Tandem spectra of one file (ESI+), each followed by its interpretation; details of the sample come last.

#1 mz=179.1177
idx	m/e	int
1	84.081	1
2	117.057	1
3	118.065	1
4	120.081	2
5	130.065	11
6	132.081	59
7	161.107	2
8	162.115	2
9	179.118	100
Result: Ion formula C10H15N2O+; adduct and structure open. Likely class: Pyridines and derivatives. Confidence 1.00. tR 5.5 min.
Assigned peaks: 179.118: C10H15N2O+ precursor; 132.081: C9H10N+ (CH5NO lost); 130.065: C9H8N+ (CH7NO lost)

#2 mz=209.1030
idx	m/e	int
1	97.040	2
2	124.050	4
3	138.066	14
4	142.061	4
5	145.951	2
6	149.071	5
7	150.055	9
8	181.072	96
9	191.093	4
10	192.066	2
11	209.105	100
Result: Unknown. tR 5.5 min.

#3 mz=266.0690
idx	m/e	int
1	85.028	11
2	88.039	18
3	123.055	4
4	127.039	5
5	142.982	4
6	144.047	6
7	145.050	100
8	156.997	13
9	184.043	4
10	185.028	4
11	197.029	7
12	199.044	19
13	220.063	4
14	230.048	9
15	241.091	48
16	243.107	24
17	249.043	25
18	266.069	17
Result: Ion C9H16NO6S+, likely [M+H]+ of C9H15NO6S; structure open. Likely class: Carboxylic acids and derivatives. Confidence 0.98. tR 5.5 min.
Structure candidates for C9H15NO6S [M+H]+, most likely first: NC(CSC(CCC(=O)O)CC(=O)O)C(=O)O (in silico) (12%); NC(CSCC(CCC(=O)O)C(=O)O)C(=O)O (in silico) (3%); not listed (85%)
Assigned peaks: 266.069: C9H16NO6S+ precursor; 249.043: C9H13O6S+ (NH3 lost); 230.048: C9H12NO4S+ (2 H2O lost); 145.050: C6H9O4+; 144.047: C6H10NOS+; 127.039: C6H7O3+; 88.039: C3H6NO2+; 85.028: C4H5O2+

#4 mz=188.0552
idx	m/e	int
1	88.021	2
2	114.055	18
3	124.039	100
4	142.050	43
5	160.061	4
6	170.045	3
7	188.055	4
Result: Ion formula C7H10NO5+; adduct and structure open. Likely class: Carboxylic acids and derivatives. Confidence 1.00. tR 5.6 min.
Assigned peaks: 188.055: C7H10NO5+ precursor; 160.061: C6H10NO4+ (CO lost); 142.050: C6H8NO3+ (CH2O2 lost); 124.039: C6H6NO2+ (CH2O2 + H2O lost); 114.055: C5H8NO2+ (C2H2O3 lost)

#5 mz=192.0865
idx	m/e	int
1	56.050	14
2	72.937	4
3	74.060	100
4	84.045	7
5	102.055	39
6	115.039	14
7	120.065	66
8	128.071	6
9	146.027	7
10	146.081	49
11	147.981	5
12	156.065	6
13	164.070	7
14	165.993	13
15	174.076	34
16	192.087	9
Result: Level 3: related to the [M+H]+ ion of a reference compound, CC(=O)NC(C(=O)O)C(C)O, with +CH2O (+30.0106 Da). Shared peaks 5, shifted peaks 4. Ion C7H14NO5+, neutral C7H13NO5. The link is tentative. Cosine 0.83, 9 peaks. tR 5.6 min.
Assigned peaks: 192.087: C7H14NO5+ precursor; 174.076: C7H12NO4+ (H2O lost); 156.065: C7H10NO3+ (2 H2O lost); 146.081: C6H12NO3+ (CH2O2 lost); 128.071: C6H10NO2+ (CH2O2 + H2O lost); 120.065: C4H10NO3+ (C3H4O2 lost); 102.055: C4H8NO2+ (C3H6O3 lost); 84.045: C4H6NO+; 74.060: C3H8NO+; 56.050: C3H6N+

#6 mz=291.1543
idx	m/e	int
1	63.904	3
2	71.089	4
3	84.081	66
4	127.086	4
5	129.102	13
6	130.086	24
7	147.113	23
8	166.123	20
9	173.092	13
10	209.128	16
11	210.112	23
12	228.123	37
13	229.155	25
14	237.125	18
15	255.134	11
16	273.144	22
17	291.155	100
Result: Ion C12H23N2O6+, likely [M+H]+ of C12H22N2O6; structure open. Likely class: Carboxylic acids and derivatives. Confidence 1.00. tR 5.7 min.
Structure candidates for C12H22N2O6 [M+H]+, most likely first: CC(O)(CC(=O)O)CC(=O)NCCCCC(N)C(=O)O (in silico) (16%); CC(O)(CC(=O)O)CC(=O)NC(CCCCN)C(=O)O (10%); not listed (74%)
Assigned peaks: 291.155: C12H23N2O6+ precursor; 273.144: C12H21N2O5+ (H2O lost); 255.134: C12H19N2O4+ (2 H2O lost); 229.155: C11H21N2O3+ (CH2O3 lost); 228.123: C11H18NO4+ (CH5NO2 lost); 210.112: C11H16NO3+ (CH7NO3 lost); 209.128: C11H17N2O2+ (CH6O4 lost); 173.092: C7H13N2O3+; 166.123: C10H16NO+; 147.113: C6H15N2O2+; 130.086: C6H12NO2+; 129.102: C6H13N2O+; 127.086: C6H11N2O+; 84.081: C5H10N+

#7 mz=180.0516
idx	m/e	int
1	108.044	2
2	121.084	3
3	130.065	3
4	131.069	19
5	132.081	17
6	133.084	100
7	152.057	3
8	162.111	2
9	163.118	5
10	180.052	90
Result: No annotation. tR 5.7 min.

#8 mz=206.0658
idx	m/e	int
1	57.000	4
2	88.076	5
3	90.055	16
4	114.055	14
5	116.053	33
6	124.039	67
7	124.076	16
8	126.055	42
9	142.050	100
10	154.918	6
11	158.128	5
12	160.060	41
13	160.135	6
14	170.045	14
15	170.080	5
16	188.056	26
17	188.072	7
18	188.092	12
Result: Ion C7H12NO6+, likely [M+H]+ of C7H11NO6; structure open. Likely class: Carboxylic acids and derivatives. Confidence 0.97. tR 5.7 min.
Structure candidates for C7H11NO6 [M+H]+, most likely first: 4-[[(1S)-1-carboxyethyl]amino]-3-hydroxy-4-oxobutanoic acid, CC(NC(=O)C(O)CC(=O)O)C(=O)O (16%); 4-aminobutane-1,1,4-tricarboxylic acid, NC(CCC(C(=O)O)C(=O)O)C(=O)O (4%); not listed (80%)
Assigned peaks: 170.045: C7H8NO4+ (2 H2O lost); 160.060: C6H10NO4+ (CH2O2 lost); 142.050: C6H8NO3+ (CH2O2 + H2O lost); 126.055: C6H8NO2+ (CH4O4 lost); 124.039: C6H6NO2+ (CH6O4 lost); 114.055: C5H8NO2+ (C2H4O4 lost); 90.055: C3H8NO2+; 88.076: C4H10NO+

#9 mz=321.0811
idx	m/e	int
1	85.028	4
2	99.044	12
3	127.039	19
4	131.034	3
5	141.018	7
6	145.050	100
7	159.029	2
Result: Ion C12H17O10+, likely [M+H]+ of C12H16O10; structure open. Likely class: Organooxygen compounds. Confidence 0.74. tR 5.7 min.
Assigned peaks: 145.050: C6H9O4+; 141.018: C6H5O4+; 127.039: C6H7O3+; 99.044: C5H7O2+

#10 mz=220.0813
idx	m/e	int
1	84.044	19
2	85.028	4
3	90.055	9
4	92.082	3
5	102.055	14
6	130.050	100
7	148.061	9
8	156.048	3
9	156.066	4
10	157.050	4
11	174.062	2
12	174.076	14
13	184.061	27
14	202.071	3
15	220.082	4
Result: Ion formula C8H14NO6+; adduct and structure open. Likely class: Carboxylic acids and derivatives. Confidence 1.00. tR 5.8 min.
Assigned peaks: 220.082: C8H14NO6+ precursor; 184.061: C8H10NO4+ (2 H2O lost); 174.076: C7H12NO4+ (CH2O2 lost); 157.050: C7H9O4+ (CH5NO2 lost); 148.061: C5H10NO4+ (C3H4O2 lost); 130.050: C5H8NO3+ (C3H6O3 lost); 102.055: C4H8NO2+; 90.055: C3H8NO2+; 85.028: C4H5O2+; 84.044: C4H6NO+

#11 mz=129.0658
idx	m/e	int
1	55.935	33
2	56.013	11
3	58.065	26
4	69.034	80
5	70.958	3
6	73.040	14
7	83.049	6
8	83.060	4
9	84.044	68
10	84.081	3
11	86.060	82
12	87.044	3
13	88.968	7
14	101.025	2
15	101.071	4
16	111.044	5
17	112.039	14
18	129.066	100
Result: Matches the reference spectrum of 5,6-dihydro thymine. Formula C5H8N2O2, ion [M+H]+, structure CC1CNC(=O)NC1=O. Class: Organoheterocyclic compounds / Diazines. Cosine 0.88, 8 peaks. tR 5.8 min.
Assigned peaks: 129.066: C5H9N2O2+ precursor; 112.039: C5H6NO2+ (NH3 lost); 101.071: C4H9N2O+ (CO lost); 86.060: C4H8NO+ (HNCO lost); 84.044: C4H6NO+ (CH3NO lost); 73.040: C2H5N2O+ (C3H4O lost); 69.034: C4H5O+ (CH4N2O lost); 58.065: C3H8N+ (C2HNO2 lost); 56.013: C2H2NO+ (C3H7NO lost)

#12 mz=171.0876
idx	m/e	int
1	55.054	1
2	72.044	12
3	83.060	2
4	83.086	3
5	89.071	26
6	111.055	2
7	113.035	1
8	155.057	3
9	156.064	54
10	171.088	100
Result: Ion formula C6H11N4O2+; adduct and structure open. Confidence 1.00. tR 5.8 min.
Assigned peaks: 171.088: C6H11N4O2+ precursor; 156.064: C5H8N4O2+•; 155.057: C5H7N4O2+ (CH4 lost); 89.071: C3H9N2O+ (C3H2N2O lost); 72.044: C3H6NO+ (C3H5N3O lost)

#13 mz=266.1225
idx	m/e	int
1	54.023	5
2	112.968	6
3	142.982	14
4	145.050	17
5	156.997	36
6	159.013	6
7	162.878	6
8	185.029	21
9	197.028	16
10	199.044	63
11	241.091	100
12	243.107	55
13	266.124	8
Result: Not annotated. tR 5.9 min.

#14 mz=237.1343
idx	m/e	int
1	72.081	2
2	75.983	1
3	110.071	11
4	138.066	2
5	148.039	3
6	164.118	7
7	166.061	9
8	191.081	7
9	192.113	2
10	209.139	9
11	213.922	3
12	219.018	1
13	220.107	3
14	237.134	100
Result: Ion formula C11H17N4O2+; adduct and structure open. Likely class: Carboxylic acids and derivatives. Confidence 1.00. tR 5.9 min.
Assigned peaks: 237.134: C11H17N4O2+ precursor; 209.139: C10H17N4O+ (CO lost); 192.113: C10H14N3O+ (CH3NO lost); 191.081: C10H11N2O2+ (CH6N2 lost); 166.061: C7H8N3O2+ (C4H9N lost); 164.118: C9H14N3+ (C2H3NO2 lost); 148.039: C8H6NO2+ (C3H11N3 lost); 138.066: C6H8N3O+ (C5H9NO lost); 110.071: C5H8N3+; 72.081: C4H10N+

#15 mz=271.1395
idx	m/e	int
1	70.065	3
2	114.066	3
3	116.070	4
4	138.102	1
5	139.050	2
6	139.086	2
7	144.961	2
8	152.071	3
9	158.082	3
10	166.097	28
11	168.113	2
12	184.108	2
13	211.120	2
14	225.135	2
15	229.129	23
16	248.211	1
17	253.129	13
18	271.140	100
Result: Ion C11H19N4O4+, likely [M+H]+ of C11H18N4O4; structure open. Likely class: Carboxylic acids and derivatives. Confidence 0.95. tR 5.9 min.
Structure candidates for C11H18N4O4 [M+H]+, most likely first: CC(=O)NC(CCCN=C1NC(=O)C(C)N1)C(=O)O (in silico) (20%); not listed (80%)
Assigned peaks: 271.140: C11H19N4O4+ precursor; 253.129: C11H17N4O3+ (H2O lost); 229.129: C9H17N4O3+ (C2H2O lost); 225.135: C10H17N4O2+ (CH2O2 lost); 184.108: C8H14N3O2+ (C3H5NO2 lost); 168.113: C8H14N3O+; 166.097: C8H12N3O+; 158.082: C7H12NO3+; 152.071: C8H10NO2+; 139.086: C7H11N2O+; 139.050: C6H7N2O2+; 138.102: C7H12N3+; 116.070: C5H10NO2+; 114.066: C4H8N3O+; 70.065: C4H8N+

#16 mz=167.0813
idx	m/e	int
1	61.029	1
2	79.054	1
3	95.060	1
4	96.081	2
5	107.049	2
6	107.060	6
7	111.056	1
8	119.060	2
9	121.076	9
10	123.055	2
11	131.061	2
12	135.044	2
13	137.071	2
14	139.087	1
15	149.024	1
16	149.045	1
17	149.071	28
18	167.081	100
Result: Ion formula C8H11N2O2+; adduct and structure open. Likely class: Diazines. Confidence 1.00. tR 6.0 min.
Assigned peaks: 167.081: C8H11N2O2+ precursor; 149.071: C8H9N2O+ (H2O lost); 137.071: C7H9N2O+ (CH2O lost); 131.061: C8H7N2+ (2 H2O lost); 123.055: C6H7N2O+ (C2H4O lost); 121.076: C7H9N2+ (CH2O2 lost); 119.060: C7H7N2+ (CH4O2 lost); 107.060: C6H7N2+ (C2H4O2 lost); 107.049: C7H7O+ (CH4N2O lost); 96.081: C6H10N+ (C2HNO2 lost); 79.054: C6H7+ (C2H4N2O2 lost)

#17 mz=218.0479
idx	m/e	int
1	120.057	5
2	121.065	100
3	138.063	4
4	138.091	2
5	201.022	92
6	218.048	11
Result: Ion formula C8H12NO4S+; adduct and structure open. Likely class: Organic sulfuric acids and derivatives. Confidence 1.00. tR 6.0 min.
Assigned peaks: 218.048: C8H12NO4S+ precursor; 201.022: C8H9O4S+ (NH3 lost); 121.065: C8H9O+ (H3NO3S lost)

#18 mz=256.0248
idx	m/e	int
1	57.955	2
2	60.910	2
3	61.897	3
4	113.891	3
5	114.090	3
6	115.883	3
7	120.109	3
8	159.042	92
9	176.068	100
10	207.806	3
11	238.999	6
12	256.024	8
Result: Ion C8H11NNaO5S+, likely [M+Na]+ of C8H11NO5S; structure open. Likely class: Organic sulfuric acids and derivatives. Another ion of the same compound would help confirm this. Confidence 0.93. tR 6.0 min.
Assigned peaks: 256.024: C8H11NNaO5S+ precursor; 238.999: C8H8NaO5S+ (NH3 lost); 176.068: C8H11NNaO2+ (SO3 lost); 159.042: C8H8NaO2+ (H3NO3S lost)

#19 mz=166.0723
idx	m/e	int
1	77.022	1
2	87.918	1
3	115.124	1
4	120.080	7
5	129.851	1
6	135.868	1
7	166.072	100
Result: Not annotated. tR 6.0 min.

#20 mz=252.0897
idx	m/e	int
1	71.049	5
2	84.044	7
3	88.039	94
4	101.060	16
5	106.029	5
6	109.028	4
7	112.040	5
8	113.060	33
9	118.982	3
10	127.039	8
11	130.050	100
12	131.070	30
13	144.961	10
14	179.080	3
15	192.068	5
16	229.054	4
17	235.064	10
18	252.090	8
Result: Ion C9H18NO5S+, likely [M+H]+ of C9H17NO5S; structure open. Likely class: Carboxylic acids and derivatives. Confidence 0.92. tR 6.1 min.
Assigned peaks: 252.090: C9H18NO5S+ precursor; 235.064: C9H15O5S+ (NH3 lost); 192.068: C7H14NO3S+ (C2H4O2 lost); 131.070: C6H11O3+; 130.050: C5H8NO3+; 127.039: C6H7O3+; 113.060: C6H9O2+; 112.040: C5H6NO2+; 109.028: C6H5O2+; 106.029: C6H4NO+; 101.060: C5H9O2+; 88.039: C3H6NO2+; 84.044: C4H6NO+; 71.049: C4H7O+

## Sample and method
Organism or sample type: Homo sapiens
Treatment: smokers
Material: urine
Method: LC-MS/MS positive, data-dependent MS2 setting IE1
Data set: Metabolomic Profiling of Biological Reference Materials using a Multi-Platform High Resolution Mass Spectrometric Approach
